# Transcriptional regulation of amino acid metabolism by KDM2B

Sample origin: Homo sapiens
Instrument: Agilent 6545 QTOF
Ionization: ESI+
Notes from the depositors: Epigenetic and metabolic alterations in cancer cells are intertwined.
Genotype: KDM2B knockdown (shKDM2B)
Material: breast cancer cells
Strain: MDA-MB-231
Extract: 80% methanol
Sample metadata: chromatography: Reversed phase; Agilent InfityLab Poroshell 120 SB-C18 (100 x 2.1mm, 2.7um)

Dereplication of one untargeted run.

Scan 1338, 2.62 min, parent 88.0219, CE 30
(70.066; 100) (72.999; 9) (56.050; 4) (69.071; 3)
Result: No confident match or formula.

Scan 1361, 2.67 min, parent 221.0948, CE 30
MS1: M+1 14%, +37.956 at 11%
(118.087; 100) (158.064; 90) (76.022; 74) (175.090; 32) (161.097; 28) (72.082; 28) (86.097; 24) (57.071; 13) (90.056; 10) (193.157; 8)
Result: Fragments: 175.090 C7H15N2OS+, 158.064 C7H12NOS+, 118.087 C5H12NO2+, 86.097 C5H12N+, 76.022 C2H6NS+, 72.082 C4H10N+. Likely formula C8H16N2O3S ([M+H]+, ion C8H17N2O3S+).
Candidates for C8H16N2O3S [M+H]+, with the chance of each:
- cysteinyl-valine, CC(C)C(NC(=O)C(N)CS)C(=O)O: 0.42
- none of these: 0.58

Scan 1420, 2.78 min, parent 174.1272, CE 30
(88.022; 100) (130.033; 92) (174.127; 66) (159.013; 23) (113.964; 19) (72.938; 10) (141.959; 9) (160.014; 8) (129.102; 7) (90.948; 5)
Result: No annotation.

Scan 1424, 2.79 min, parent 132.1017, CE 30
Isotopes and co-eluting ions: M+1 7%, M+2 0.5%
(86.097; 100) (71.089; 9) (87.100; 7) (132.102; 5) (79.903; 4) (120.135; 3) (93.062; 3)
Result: Likely formula C6H13NO2 ([M+H]+, ion C6H14NO2+). Class: Carboxylic acids and derivatives.
Candidates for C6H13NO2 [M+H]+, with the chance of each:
- Leucine, CC(C)CC(N)C(=O)O: 0.35
- none of these: 0.65

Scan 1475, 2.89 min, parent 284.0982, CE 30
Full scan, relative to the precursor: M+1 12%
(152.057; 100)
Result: Composition C10H14N5O5+; not identified further.
Candidates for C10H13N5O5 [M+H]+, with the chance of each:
- Guanosine, Nc1nc2c(ncn2C2OC(CO)C(O)C2O)c(=O)[nH]1: 0.35
- Crotonoside, Nc1nc(O)nc2c1ncn2C1OC(CO)C(O)C1O: 0.04
- none of these: 0.61

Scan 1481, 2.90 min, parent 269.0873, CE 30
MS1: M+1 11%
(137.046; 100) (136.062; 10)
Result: Best structure, with high confidence: Inosine, O=c1nc[nH]c2c1ncn2C1OC(CO)C(O)C1O (C10H12N4O5, [M+H]+). Class: Purine nucleosides.
Candidates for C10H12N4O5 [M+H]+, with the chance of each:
- Inosine, O=c1nc[nH]c2c1ncn2C1OC(CO)C(O)C1O: 0.91
- none of these: 0.09

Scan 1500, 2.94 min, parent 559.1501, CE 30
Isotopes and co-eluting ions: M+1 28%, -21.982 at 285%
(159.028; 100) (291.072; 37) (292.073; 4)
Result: Composition C20H24N8NaO10+; not identified further.
Candidates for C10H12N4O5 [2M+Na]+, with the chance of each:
- Inosine, O=c1nc[nH]c2c1ncn2C1OC(CO)C(O)C1O: 0.30
- none of these: 0.70

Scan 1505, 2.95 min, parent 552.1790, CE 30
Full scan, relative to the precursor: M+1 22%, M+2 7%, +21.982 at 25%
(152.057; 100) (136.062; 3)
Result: No annotation.

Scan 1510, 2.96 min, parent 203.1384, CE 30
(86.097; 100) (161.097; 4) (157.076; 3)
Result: Likely formula C9H18N2O3 ([M+H]+, ion C9H19N2O3+). Class: Carboxylic acids and derivatives.
Candidates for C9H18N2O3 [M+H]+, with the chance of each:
- Ala-Ile, CCC(C)C(NC(=O)C(C)N)C(=O)O: 0.24
- Ala-Leu, CC(C)CC(NC(=O)C(C)N)C(=O)O: 0.04
- none of these: 0.72

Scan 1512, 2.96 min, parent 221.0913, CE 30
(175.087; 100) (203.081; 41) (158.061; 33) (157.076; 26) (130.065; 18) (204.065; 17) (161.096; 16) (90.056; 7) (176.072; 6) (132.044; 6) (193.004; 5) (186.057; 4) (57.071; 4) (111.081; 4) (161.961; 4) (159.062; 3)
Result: Main product ions: 203.081 C11H11N2O2+, 175.087 C10H11N2O+, 158.061 C10H8NO+, 157.076 C10H9N2+, 130.065 C9H8N+, 90.056 C3H8NO2+. Likely formula C11H12N2O3 ([M+H]+, ion C11H13N2O3+).
Candidates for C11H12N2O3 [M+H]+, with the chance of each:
- Oxindolylalanine, NC(CC1C(=O)Nc2ccccc21)C(=O)O: 0.46
- O=C(O)C1CC2c3ccccc3NOC2N1: 0.04
- 2-(3-amino-2-oxo-3,4-dihydro-1H-quinolin-4-yl)acetic acid, NC1C(=O)Nc2ccccc2C1CC(=O)O: 0.04
- O=C(O)C1CC2(O)c3ccccc3NC2N1: 0.03
- none of these: 0.43

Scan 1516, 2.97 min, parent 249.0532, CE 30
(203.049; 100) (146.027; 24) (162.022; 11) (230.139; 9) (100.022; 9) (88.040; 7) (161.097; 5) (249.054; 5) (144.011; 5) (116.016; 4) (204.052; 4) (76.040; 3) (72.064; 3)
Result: Fragments: 203.049 C7H11N2O3S+, 162.022 C5H8NO3S+, 146.027 C5H8NO2S+, 100.022 C4H6NS+. Likely formula C8H12N2O5S ([M+H]+, ion C8H13N2O5S+). Class: Carboxylic acids and derivatives.
Candidates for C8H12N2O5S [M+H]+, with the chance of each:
- CC1(C(=O)O)NC(C(=O)NCC(=O)O)CS1 (in silico): 0.17
- O=C(O)CNC(=O)C1CSCC(C(=O)O)N1 (in silico): 0.03
- none of these: 0.80

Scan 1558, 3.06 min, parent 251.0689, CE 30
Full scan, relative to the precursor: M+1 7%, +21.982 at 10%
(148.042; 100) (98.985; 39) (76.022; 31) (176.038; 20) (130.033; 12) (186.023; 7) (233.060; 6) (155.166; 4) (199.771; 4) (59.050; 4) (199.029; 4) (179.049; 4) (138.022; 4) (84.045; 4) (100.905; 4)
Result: Main product ions: 176.038 C6H10NO3S+, 148.042 C5H10NO2S+, 130.033 C5H8NOS+, 76.022 C2H6NS+. Likely formula C8H14N2O5S ([M+H]+, ion C8H15N2O5S+). Class: Carboxylic acids and derivatives.
Candidates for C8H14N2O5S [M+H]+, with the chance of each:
- CC(O)C(=O)NC(CS)C(=O)NCC(=O)O (in silico): 0.21
- none of these: 0.79

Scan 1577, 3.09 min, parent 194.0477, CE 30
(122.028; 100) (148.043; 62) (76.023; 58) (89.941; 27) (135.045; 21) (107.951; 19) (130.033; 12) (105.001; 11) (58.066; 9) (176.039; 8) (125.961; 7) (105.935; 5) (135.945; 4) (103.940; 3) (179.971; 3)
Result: Fragment formulas: 148.043 C5H10NO2S+, 122.028 C3H8NO2S+, 76.023 C2H6NS+. Likely formula C6H11NO4S ([M+H]+, ion C6H12NO4S+). Class: Carboxylic acids and derivatives.
Candidates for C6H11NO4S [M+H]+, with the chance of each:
- Lactoylcysteine, CC(O)C(=O)NC(CS)C(=O)O: 0.44
- O=C(CCO)NC(CS)C(=O)O: 0.07
- none of these: 0.49

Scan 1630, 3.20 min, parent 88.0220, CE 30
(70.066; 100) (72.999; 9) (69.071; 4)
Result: Unassigned.

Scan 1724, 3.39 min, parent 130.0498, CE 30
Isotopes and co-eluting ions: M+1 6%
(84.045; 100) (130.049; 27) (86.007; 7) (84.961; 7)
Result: Composition C5H8NO3+; not identified further. Class: Carboxylic acids and derivatives.
Candidates, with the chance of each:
- glutamic acid, NC(CCC(=O)O)C(=O)O as [M+H-H2O]+: 0.30
- Pyroglutamic acid, O=C1CCC(C(=O)O)N1 as [M+H]+: 0.18
- 4-hydroxy-2,3-dihydro-1H-pyrrole-2-carboxylic acid, O=C(O)C1CC(O)=CN1 as [M+H]+: 0.06
- 1-formylazetidine-2-carboxylic acid, O=CN1CCC1C(=O)O as [M+H]+: 0.03
- none of these: 0.43

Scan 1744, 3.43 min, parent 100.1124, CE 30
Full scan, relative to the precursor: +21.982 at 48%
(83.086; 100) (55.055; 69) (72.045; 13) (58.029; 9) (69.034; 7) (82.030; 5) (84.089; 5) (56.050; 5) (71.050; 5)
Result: Main product ions: 83.086 C6H11+, 56.050 C3H6N+, 55.055 C4H7+. Composition C6H14N+; not identified further.

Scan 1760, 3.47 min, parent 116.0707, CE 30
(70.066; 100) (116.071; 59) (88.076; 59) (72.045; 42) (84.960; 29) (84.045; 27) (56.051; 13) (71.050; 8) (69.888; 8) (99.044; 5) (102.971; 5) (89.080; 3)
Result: Composition C5H10NO2+; not identified further. Possibly formed in the source.

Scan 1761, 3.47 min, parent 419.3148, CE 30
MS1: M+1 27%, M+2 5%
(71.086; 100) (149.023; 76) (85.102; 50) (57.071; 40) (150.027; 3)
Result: C26H43O4+ fits the precursor and fragments; [M+H]+ of C26H42O4. Structure not assigned.
